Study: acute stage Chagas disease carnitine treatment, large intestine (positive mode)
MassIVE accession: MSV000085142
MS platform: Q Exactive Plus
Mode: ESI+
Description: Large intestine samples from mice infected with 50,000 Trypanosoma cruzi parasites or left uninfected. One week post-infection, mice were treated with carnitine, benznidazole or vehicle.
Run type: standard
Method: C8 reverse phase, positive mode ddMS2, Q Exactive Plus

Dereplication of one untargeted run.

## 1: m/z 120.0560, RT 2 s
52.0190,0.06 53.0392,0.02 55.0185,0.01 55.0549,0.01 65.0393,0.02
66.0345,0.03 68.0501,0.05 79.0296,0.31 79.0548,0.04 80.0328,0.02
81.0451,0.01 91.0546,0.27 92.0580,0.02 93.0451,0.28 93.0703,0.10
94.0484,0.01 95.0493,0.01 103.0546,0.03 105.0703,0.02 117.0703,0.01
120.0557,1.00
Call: The ion is C6H6N3+. Possibly formed in the source.
Assigned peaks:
120.0557 C6H6N3+ (precursor)
93.0451 C5H5N2+ (loss of HCN)
79.0296 C4H3N2+ (loss of C2H3N)
66.0345 C4H4N+ (loss of C2H2N2)
65.0393 C5H5+ (loss of CHN3)
53.0392 C4H5+ (loss of C2HN3)
52.0190 C3H2N+ (loss of C3H4N2)

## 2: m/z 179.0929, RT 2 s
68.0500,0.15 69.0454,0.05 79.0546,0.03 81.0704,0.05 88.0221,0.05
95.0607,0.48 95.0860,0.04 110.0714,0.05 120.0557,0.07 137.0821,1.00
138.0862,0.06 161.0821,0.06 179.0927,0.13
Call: The ion is C8H11N4O+.
Assigned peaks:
179.0927 C8H11N4O+ (precursor)
161.0821 C8H9N4+ (loss of H2O)
137.0821 C6H9N4+ (loss of C2H2O)
120.0557 C6H6N3+ (loss of C2H5NO)
110.0714 C5H8N3+ (loss of C3H3NO)
95.0607 C5H7N2+ (loss of C3H4N2O)
81.0704 C6H9+ (loss of C2H2N4O)
69.0454 C3H5N2+
68.0500 C4H6N+

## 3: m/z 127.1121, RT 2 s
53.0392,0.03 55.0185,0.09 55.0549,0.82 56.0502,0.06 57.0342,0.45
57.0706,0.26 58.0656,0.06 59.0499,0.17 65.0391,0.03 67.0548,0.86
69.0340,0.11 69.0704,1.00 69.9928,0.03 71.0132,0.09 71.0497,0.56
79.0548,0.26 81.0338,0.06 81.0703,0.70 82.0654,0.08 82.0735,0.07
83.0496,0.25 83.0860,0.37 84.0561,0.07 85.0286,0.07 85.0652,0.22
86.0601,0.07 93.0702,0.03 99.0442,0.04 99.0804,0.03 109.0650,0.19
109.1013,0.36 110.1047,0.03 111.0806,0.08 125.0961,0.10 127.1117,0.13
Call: Likely formula C8H14O ([M+H]+, ion C8H15O+).
Chance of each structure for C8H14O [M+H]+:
6-octenal, CC=CCCCCC=O: 0.12
Oct-1-en-3-one, C=CC(=O)CCCCC: 0.10
something else: 0.78
Assigned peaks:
127.1117 C8H15O+ (precursor)
111.0806 C7H11O+ (loss of CH4)
109.1013 C8H13+ (loss of H2O)
85.0652 C5H9O+ (loss of C3H6)
83.0860 C6H11+ (loss of C2H4O)
83.0496 C5H7O+ (loss of C3H8)
81.0703 C6H9+ (loss of C2H6O)
79.0548 C6H7+ (loss of C2H8O)
71.0497 C4H7O+ (loss of C4H8)
69.0704 C5H9+ (loss of C3H6O)
69.0340 C4H5O+ (loss of C4H10)
67.0548 C5H7+ (loss of C3H8O)
59.0499 C3H7O+ (loss of C5H8)
57.0706 C4H9+ (loss of C4H6O)
57.0342 C3H5O+ (loss of C5H10)
55.0549 C4H7+ (loss of C4H8O)
55.0185 C3H3O+ (loss of C5H12)

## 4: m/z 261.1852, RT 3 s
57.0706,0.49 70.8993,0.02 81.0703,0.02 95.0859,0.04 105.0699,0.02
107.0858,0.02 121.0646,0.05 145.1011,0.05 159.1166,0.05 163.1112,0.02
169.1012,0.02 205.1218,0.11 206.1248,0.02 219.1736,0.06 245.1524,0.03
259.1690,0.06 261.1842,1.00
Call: Likely formula C17H24O2 ([M+H]+, ion C17H25O2+).
Assigned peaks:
261.1842 C17H25O2+ (precursor)
159.1166 C12H15+
145.1011 C11H13+
121.0646 C8H9O+
107.0858 C8H11+
105.0699 C8H9+
95.0859 C7H11+
57.0706 C4H9+

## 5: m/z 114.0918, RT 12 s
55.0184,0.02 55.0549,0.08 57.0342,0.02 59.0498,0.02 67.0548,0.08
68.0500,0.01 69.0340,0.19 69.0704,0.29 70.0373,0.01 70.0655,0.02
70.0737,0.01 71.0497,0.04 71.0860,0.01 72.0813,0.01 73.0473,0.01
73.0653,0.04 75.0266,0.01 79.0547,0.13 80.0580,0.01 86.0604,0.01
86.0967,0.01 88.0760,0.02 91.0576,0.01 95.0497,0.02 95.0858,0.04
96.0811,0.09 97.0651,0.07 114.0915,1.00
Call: The ion is C6H12NO+.
Assigned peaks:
114.0915 C6H12NO+ (precursor)
97.0651 C6H9O+ (loss of NH3)
96.0811 C6H10N+ (loss of H2O)
88.0760 C4H10NO+ (loss of C2H2)
86.0967 C5H12N+ (loss of CO)
86.0604 C4H8NO+ (loss of C2H4)
79.0547 C6H7+ (loss of H2O + NH3)
73.0653 C4H9O+ (loss of C2H3N)
71.0497 C4H7O+ (loss of C2H5N)
70.0655 C4H8N+ (loss of C2H4O)
69.0704 C5H9+ (loss of CH3NO)
69.0340 C4H5O+ (loss of C2H7N)
68.0500 C4H6N+ (loss of C2H6O)
67.0548 C5H7+ (loss of CH5NO)
59.0498 C3H7O+ (loss of C3H5N)
57.0342 C3H5O+ (loss of C3H7N)
55.0549 C4H7+ (loss of C2H5NO)
55.0184 C3H3O+ (loss of C3H9N)

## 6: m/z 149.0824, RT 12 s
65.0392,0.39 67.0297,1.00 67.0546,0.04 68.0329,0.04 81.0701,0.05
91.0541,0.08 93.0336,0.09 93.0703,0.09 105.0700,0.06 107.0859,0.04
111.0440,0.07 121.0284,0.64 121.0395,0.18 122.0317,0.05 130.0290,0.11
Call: The ion is C7H9N4+.
Assigned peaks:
67.0546 C5H7+ (loss of C2H2N4)
67.0297 C3H3N2+ (loss of C4H6N2)
65.0392 C5H5+ (loss of C2H4N4)

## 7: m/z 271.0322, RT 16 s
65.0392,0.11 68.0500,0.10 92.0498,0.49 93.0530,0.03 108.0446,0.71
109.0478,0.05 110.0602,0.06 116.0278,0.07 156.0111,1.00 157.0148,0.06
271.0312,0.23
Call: Neutral formula C9H10N4O2S2 ([M+H]+); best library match sulfamethizole, SMILES Cc1nnc(NS(=O)(=O)c2ccc(N)cc2)s1. Compound class: Benzenoids > Benzene and substituted derivatives.
Assigned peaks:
271.0312 C9H11N4O2S2+ (precursor)
156.0111 C6H6NO2S+ from *S(=O)(=O)c1ccc(N)cc1
116.0278 C3H6N3S+
110.0602 C6H8NO+
108.0446 C6H6NO+
92.0498 C6H6N+ from *c1ccc(N)cc1
65.0392 C5H5+

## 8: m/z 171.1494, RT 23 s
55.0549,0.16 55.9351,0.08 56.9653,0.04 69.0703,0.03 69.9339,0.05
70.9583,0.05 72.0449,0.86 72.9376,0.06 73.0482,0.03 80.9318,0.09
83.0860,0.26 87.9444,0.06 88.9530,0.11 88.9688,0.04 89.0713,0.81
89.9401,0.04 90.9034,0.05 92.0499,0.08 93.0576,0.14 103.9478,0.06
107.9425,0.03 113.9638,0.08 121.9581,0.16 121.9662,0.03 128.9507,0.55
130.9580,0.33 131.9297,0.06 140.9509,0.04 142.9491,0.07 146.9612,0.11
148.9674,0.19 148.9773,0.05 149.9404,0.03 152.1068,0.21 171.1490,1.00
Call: Likely formula C9H18N2O ([M+H]+, ion C9H19N2O+).
Assigned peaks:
171.1490 C9H19N2O+ (precursor)
93.0576 C6H7N+•
92.0499 C6H6N+ (loss of C3H13NO)
89.0713 C3H9N2O+ (loss of C6H10)
83.0860 C6H11+ (loss of C3H8N2O)
72.0449 C3H6NO+ (loss of C6H13N)
55.0549 C4H7+

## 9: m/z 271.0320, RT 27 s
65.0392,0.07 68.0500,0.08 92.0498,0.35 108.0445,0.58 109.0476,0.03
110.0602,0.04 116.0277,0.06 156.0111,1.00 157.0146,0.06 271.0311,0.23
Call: [M+H]+, C9H10N4O2S2, Cc1nnc(NS(=O)(=O)c2ccc(N)cc2)s1, sulfamethizole [level 2].
Assigned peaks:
271.0311 C9H11N4O2S2+ (precursor)
156.0111 C6H6NO2S+ from *S(=O)(=O)c1ccc(N)cc1
116.0277 C3H6N3S+
110.0602 C6H8NO+
108.0445 C6H6NO+
92.0498 C6H6N+ from *c1ccc(N)cc1
65.0392 C5H5+

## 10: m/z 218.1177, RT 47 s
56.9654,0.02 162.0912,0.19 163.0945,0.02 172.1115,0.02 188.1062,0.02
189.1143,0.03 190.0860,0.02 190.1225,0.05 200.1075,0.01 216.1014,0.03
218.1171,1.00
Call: Likely formula C13H15NO2 ([M+H]+, ion C13H16NO2+).
Chance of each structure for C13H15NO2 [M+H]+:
O=Cc1cc2c3c(c1O)CCCN3CCC2: 0.24
O=CC1CCN2CCCc3c(O)ccc1c32: 0.04
something else: 0.72
Assigned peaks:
218.1171 C13H16NO2+ (precursor)
200.1075 C13H14NO+ (loss of H2O)
190.1225 C12H16NO+ (loss of CO)
190.0860 C11H12NO2+ (loss of C2H4)
162.0912 C10H12NO+ (loss of C3H4O)

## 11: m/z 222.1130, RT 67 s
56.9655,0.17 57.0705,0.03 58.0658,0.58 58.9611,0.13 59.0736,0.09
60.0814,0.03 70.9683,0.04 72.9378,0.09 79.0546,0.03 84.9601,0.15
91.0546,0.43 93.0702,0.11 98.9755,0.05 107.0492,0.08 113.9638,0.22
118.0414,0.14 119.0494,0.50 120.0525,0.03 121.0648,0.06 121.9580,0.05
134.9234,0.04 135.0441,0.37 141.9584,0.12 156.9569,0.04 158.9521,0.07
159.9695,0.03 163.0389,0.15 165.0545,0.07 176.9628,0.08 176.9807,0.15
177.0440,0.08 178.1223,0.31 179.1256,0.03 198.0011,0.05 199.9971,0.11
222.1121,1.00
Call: The ion is C12H16NO3+.
Assigned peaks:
222.1121 C12H16NO3+ (precursor)
178.1223 C11H16NO+ (loss of CO2)
165.0545 C9H9O3+ (loss of C3H7N)
163.0389 C9H7O3+ (loss of C3H9N)
135.0441 C8H7O2+ (loss of C4H9NO)
121.0648 C8H9O+
119.0494 C8H7O+
118.0414 C8H6O+•
107.0492 C7H7O+
93.0702 C7H9+
91.0546 C7H7+
79.0546 C6H7+
60.0814 C3H10N+
58.0658 C3H8N+
57.0705 C4H9+

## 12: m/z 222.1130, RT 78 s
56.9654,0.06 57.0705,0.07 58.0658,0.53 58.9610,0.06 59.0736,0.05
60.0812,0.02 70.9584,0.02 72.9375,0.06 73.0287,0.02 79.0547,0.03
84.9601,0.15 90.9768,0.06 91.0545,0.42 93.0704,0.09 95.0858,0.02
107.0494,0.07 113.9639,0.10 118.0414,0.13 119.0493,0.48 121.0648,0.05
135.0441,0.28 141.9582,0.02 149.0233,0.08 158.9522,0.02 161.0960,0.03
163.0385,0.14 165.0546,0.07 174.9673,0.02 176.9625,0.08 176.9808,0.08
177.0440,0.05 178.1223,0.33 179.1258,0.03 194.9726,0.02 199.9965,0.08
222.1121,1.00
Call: The ion is C12H16NO3+.
Assigned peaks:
222.1121 C12H16NO3+ (precursor)
178.1223 C11H16NO+ (loss of CO2)
165.0546 C9H9O3+ (loss of C3H7N)
163.0385 C9H7O3+ (loss of C3H9N)
161.0960 C11H13O+ (loss of CH3NO2)
149.0233 C8H5O3+ (loss of C4H11N)
135.0441 C8H7O2+ (loss of C4H9NO)
121.0648 C8H9O+
119.0493 C8H7O+
118.0414 C8H6O+•
107.0494 C7H7O+
95.0858 C7H11+
93.0704 C7H9+
91.0545 C7H7+
79.0547 C6H7+
73.0287 C3H5O2+
60.0812 C3H10N+
58.0658 C3H8N+
57.0705 C4H9+

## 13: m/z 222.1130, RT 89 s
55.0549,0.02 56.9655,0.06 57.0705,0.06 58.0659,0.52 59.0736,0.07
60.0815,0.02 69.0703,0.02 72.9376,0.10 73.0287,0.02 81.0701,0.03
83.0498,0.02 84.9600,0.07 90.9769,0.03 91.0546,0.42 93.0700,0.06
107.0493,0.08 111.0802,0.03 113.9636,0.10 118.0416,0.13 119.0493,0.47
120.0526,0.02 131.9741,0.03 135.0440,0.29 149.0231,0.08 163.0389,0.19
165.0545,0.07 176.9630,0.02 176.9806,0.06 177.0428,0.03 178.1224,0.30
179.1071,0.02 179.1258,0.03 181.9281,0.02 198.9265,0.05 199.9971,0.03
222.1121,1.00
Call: The ion is C12H16NO3+.
Assigned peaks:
222.1121 C12H16NO3+ (precursor)
179.1071 C11H15O2+ (loss of HNCO)
178.1224 C11H16NO+ (loss of CO2)
165.0545 C9H9O3+ (loss of C3H7N)
163.0389 C9H7O3+ (loss of C3H9N)
149.0231 C8H5O3+ (loss of C4H11N)
135.0440 C8H7O2+ (loss of C4H9NO)
119.0493 C8H7O+
118.0416 C8H6O+•
111.0802 C7H11O+
107.0493 C7H7O+
93.0700 C7H9+
91.0546 C7H7+
83.0498 C5H7O+
81.0701 C6H9+
73.0287 C3H5O2+
69.0703 C5H9+
60.0815 C3H10N+
58.0659 C3H8N+
57.0705 C4H9+
55.0549 C4H7+

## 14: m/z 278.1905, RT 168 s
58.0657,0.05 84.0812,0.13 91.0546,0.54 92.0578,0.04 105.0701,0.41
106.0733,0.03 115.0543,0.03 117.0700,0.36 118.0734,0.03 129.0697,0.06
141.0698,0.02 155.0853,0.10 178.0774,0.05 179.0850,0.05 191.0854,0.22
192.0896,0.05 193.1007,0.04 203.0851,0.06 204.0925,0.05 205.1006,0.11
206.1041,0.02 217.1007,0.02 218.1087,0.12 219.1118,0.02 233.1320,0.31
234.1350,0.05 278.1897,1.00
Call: The ion is C20H24N+. Likely class: Dibenzocycloheptenes.
Assigned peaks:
278.1897 C20H24N+ (precursor)
233.1320 C18H17+ (loss of C2H7N)
218.1087 C17H14+•
193.1007 C15H13+ (loss of C5H11N)
191.0854 C15H11+ (loss of C5H13N)
179.0850 C14H11+ (loss of C6H13N)
178.0774 C14H10+•
155.0853 C12H11+
141.0698 C11H9+
129.0697 C10H9+
117.0700 C9H9+
115.0543 C9H7+
105.0701 C8H9+
91.0546 C7H7+
84.0812 C5H10N+
58.0657 C3H8N+

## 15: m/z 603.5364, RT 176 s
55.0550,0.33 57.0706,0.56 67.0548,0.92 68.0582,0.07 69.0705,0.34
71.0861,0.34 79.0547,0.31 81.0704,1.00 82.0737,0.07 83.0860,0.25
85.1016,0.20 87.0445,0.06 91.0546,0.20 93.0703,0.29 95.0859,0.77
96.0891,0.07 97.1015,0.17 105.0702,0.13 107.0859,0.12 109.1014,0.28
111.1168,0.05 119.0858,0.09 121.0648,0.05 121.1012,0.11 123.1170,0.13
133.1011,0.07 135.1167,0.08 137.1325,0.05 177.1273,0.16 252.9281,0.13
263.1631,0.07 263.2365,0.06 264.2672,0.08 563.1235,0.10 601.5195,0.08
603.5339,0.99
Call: Likely formula C39H72O5 ([M+H-H2O]+, ion C39H71O4+). Likely class: Glycerolipids.
Assigned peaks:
603.5339 C39H71O4+ (precursor)
263.2365 C18H31O+
177.1273 C12H17O+
137.1325 C10H17+
135.1167 C10H15+
133.1011 C10H13+
123.1170 C9H15+
121.1012 C9H13+
121.0648 C8H9O+
119.0858 C9H11+
111.1168 C8H15+
109.1014 C8H13+
107.0859 C8H11+
105.0702 C8H9+
97.1015 C7H13+
95.0859 C7H11+
93.0703 C7H9+
91.0546 C7H7+
87.0445 C4H7O2+
85.1016 C6H13+
83.0860 C6H11+
81.0704 C6H9+
79.0547 C6H7+
71.0861 C5H11+
69.0705 C5H9+
67.0548 C5H7+
57.0706 C4H9+
55.0550 C4H7+

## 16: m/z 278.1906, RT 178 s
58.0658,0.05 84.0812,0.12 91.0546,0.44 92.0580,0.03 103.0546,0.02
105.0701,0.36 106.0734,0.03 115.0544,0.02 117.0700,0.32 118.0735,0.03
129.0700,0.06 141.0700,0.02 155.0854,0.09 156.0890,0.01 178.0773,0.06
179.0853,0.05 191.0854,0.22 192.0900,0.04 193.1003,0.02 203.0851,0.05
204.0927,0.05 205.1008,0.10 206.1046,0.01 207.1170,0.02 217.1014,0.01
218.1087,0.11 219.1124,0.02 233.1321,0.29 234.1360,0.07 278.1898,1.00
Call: The ion is C20H24N+. Likely class: Dibenzocycloheptenes.
Assigned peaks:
278.1898 C20H24N+ (precursor)
233.1321 C18H17+ (loss of C2H7N)
218.1087 C17H14+•
205.1008 C16H13+ (loss of C4H11N)
191.0854 C15H11+ (loss of C5H13N)
179.0853 C14H11+ (loss of C6H13N)
178.0773 C14H10+•
155.0854 C12H11+
141.0700 C11H9+
129.0700 C10H9+
117.0700 C9H9+
115.0544 C9H7+
105.0701 C8H9+
91.0546 C7H7+
84.0812 C5H10N+
58.0658 C3H8N+

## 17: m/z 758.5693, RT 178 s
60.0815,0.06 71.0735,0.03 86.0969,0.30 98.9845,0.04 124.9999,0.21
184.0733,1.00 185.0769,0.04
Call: Lipid: PC 34:2 (C42H80NO8P, [M+H]+).
Assigned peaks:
184.0733 C5H15NO4P+
124.9999 C2H6O4P+
86.0969 C5H12N+
60.0815 C3H10N+

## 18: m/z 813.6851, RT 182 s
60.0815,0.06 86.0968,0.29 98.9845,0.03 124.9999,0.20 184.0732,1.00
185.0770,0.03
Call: sphingomyelin; SM 42:2;O2; C47H93N2O6P; [M+H]+.
Assigned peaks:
184.0732 C5H15NO4P+
124.9999 C2H6O4P+
86.0968 C5H12N+
60.0815 C3H10N+
